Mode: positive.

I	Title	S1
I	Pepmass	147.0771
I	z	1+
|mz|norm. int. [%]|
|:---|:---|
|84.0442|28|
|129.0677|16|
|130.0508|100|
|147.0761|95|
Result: Assigned ions: 130.0508 C5H8NO3+, 129.0677 C5H9N2O2+, 84.0442 C4H6NO+. The ion is C5H11N2O3+. May be an in-source fragment. Estimated probability 1.00. RT = 2.8 min

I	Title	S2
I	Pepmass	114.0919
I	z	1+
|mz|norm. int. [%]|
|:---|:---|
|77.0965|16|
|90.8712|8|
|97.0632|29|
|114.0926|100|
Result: The ion is C6H12NO+. Estimated probability 0.93. RT = 1.1 min

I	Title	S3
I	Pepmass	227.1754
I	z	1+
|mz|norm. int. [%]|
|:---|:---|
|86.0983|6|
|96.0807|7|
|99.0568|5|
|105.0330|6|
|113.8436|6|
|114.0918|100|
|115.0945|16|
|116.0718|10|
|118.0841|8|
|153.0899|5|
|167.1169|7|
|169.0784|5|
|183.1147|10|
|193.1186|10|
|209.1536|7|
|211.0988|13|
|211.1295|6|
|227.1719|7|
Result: Peaks explained: 183.1147 C9H15N2O2+, 116.0718 C5H10NO2+, 114.0918 C6H12NO+. The ion is C12H23N2O2+. Estimated probability 0.96. RT = 1.4 min

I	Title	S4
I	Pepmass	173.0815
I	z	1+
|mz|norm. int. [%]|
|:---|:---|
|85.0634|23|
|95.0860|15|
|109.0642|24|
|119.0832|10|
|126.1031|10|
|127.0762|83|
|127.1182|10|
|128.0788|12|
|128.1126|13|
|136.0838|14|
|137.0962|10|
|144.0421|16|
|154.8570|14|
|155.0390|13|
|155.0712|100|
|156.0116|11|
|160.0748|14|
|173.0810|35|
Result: Fragment formulas: 155.0712 C8H11O3+, 127.0762 C7H11O2+. C8H13O4+; most likely C8H12O4 as [M+H]+. No structure assigned. Estimated probability 0.91. RT = 2.5 min

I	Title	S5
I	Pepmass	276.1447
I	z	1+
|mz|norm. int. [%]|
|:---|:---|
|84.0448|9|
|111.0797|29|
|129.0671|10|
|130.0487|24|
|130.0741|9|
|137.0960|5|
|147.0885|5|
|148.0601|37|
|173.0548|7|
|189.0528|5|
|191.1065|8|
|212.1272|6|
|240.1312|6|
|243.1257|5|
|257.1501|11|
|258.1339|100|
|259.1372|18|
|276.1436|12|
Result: Assigned ions: 258.1339 C12H20NO5+, 148.0601 C5H10NO4+. C12H22NO6+; most likely C12H21NO6 as [M+H]+. No structure assigned. Likely class: Carboxylic acids and derivatives. Estimated probability 0.94. RT = 2.3 min.
Possible structures for C12H21NO6 [M+H]+ (probability): CCCC(O)CCC(=O)NC(CCC(=O)O)C(=O)O (in silico) 0.08; 2-(3-hydroxyheptanoylamino)pentanedioic acid, CCCCC(O)CC(=O)NC(CCC(=O)O)C(=O)O (in silico) 0.08; not listed 0.84

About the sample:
Species: Homo sapiens
MS platform: maXis
Time: Week 11
Method: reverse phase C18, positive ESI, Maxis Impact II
Clinical group: healthy
Material: skin swab, armpit
Study: Lululemon clothes study
Repository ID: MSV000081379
